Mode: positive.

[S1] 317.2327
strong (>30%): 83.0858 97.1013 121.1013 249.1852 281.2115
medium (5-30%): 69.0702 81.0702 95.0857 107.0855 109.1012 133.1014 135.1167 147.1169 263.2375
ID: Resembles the [M+CH3OH+H]+ spectrum of Nephromopsic acid (CCCCCCCCCCCCCC1OC(=O)C(C)C1C(=O)O, m/z 359.2792); the precursor differs by -C3H6. 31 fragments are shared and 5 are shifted. Likely C16H28O4, observed as [M+CH3OH+H]+. Treat the relationship as a lead only. Retention time: 10.7 min.

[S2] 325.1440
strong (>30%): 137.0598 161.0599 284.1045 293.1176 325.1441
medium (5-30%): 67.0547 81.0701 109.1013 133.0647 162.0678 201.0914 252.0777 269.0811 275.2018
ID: Ion formula C20H21O4+; adduct and structure open. (p = 1.00). Retention time: 11.3 min.

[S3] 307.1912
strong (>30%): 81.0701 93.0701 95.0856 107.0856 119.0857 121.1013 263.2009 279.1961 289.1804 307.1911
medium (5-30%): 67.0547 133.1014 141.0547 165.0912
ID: Fragments: 263.2009 C17H27O2+, 107.0856 C8H11+. Ion formula C18H27O4+; adduct and structure open. (p = 1.00). Retention time: 10.3 min.

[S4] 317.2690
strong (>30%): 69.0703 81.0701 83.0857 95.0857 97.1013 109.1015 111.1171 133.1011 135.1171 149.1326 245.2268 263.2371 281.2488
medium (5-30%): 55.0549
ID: Assigned ions: 97.1013 C7H13+, 95.0857 C7H11+, 83.0857 C6H11+. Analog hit: 8-hydroxy-8-(3-octyloxiran-2-yl)octanoic acid | CCCCCCCCC1OC1C(O)CCCCCCC(=O)O | [M+H]+ | delta +2.0157 | +H2. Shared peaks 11, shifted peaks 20. Ion C18H37O4+, neutral C18H36O4. The scaffold is a hypothesis. Retention time: 10.7 min.

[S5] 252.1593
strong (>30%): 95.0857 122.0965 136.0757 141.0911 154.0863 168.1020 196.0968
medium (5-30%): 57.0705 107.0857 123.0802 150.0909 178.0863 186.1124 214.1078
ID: Ion formula C14H22NO3+; adduct and structure open. (p = 0.99). Retention time: 12.0 min.

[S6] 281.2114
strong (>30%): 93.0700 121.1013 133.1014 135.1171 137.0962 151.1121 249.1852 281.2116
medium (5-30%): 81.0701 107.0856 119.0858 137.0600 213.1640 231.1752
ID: Ion formula C17H29O3+; adduct and structure open. (p = 1.00). Retention time: 10.8 min.

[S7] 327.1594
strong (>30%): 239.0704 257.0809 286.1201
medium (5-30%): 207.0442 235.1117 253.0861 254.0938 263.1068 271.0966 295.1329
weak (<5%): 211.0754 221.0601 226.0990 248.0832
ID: Ion formula C20H23O4+; adduct and structure open. (p = 1.00). Retention time: 11.6 min.

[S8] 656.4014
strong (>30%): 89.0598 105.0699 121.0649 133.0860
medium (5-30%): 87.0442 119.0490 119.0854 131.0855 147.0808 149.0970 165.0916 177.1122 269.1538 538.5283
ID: Fragments: 147.0808 C10H11O+, 133.0860 C6H13O3+, 121.0649 C8H9O+, 105.0699 C8H9+, 89.0598 C4H9O2+, 87.0442 C4H7O2+. Ion C34H58NO11+, likely [M+NH4]+ of C34H54O11; structure open. (p = 0.96). Retention time: 11.1 min.
Chance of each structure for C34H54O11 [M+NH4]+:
  0.08 CC(c1ccccc1)c1ccc(OCCOCCOCCOCCOCCOCCOCCOCCOCCOCCO)cc1 (in silico)
  0.03 CC(c1ccccc1)c1ccccc1OCCOCCOCCOCCOCCOCCOCCOCCOCCOCCO (in silico)
  0.89 none of these

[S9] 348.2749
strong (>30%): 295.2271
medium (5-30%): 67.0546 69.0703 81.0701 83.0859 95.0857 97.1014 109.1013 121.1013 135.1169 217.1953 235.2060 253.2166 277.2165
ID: Main product ions: 295.2271 C18H31O3+, 235.2060 C16H27O+, 135.1169 C10H15+, 121.1013 C9H13+. Ion C18H38NO5+, likely [M+NH4]+ of C18H34O5; structure open. (p = 0.99). Retention time: 11.1 min.

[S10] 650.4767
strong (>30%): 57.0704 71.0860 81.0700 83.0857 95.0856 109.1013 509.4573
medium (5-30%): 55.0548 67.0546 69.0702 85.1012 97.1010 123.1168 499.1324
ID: Fragments are those of a phosphatidylethanolamine. Mass fits PE 29:0, C34H68NO8P, as [M+H]+. Retention time: 12.0 min.

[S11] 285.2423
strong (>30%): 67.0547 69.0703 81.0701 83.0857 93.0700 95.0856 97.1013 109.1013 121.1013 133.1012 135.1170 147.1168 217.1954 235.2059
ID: Ion formula C17H33O3+; adduct and structure open. Likely class: Fatty Acyls. (p = 1.00). Retention time: 11.0 min.

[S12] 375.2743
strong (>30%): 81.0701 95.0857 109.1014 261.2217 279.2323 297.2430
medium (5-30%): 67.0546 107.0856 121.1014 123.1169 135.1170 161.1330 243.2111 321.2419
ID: Ion C20H39O6+, likely [M+H]+ of C20H38O6; structure open. (p = 0.99). Retention time: 10.8 min.

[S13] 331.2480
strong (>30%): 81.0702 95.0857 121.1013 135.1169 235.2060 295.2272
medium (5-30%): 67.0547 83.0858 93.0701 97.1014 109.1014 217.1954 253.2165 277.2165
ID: Fragments: 295.2272 C18H31O3+, 135.1169 C10H15+, 121.1013 C9H13+. Ion C18H35O5+, likely [M+H]+ of C18H34O5; structure open. (p = 0.99). Retention time: 11.1 min.

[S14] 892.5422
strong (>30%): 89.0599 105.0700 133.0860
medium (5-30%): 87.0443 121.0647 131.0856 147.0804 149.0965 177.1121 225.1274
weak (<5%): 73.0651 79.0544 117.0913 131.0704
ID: Fragments: 225.1274 C16H17O+, 147.0804 C10H11O+, 131.0856 C10H11+, 121.0647 C8H9O+, 105.0700 C8H9+, 87.0443 C4H7O2+. Ion C48H78NO14+, likely [M+NH4]+ of C48H74O14; structure open. (p = 0.95). Retention time: 11.8 min.
Chance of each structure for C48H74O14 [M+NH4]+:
  0.30 CC(c1ccccc1)c1ccc(OCCOCCOCCOCCOCCOCCOCCOCCOCCOCCOCCOCCOCCO)c(C(C)c2ccccc2)c1
  0.70 none of these

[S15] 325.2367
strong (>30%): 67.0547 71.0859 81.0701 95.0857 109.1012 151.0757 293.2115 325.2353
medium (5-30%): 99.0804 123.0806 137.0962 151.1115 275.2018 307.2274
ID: Level 3: related to FA 18:3;O, with +CH2O (+30.0106 Da). 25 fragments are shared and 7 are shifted. Likely C19H32O4, observed as [M+H]+. The formula is firmer than the structure. Retention time: 10.9 min.

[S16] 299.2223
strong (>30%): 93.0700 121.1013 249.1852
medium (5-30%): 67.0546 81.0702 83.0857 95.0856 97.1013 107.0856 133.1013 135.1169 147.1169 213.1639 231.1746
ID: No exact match. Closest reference: methyl (2E,4E,8E)-7,13-dihydroxy-4,8,12-trimethyltetradeca-2,4,8-trienoate, COC(=O)C=CC(C)=CCC(O)C(C)=CCCC(C)C(C)O ([M+H]+ 311.2217), shifted by -12.0000 (-C). 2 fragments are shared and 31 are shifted. Ion C17H31O4+, neutral C17H30O4. Treat the relationship as a lead only. Retention time: 10.7 min.

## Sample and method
Source given for the study: 818|Bacteroides thetaiotaomicron
Mass spectrometer: Q Exactive
Treatment: Pickles extract
Medium: PSB
Extract: C18 SPE, methanol-water (1:1)
Time: 72 h
Method: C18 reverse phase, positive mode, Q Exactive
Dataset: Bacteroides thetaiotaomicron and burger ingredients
Tags: anaerobic bacteria, human gut microbiome, food ingredients, burger
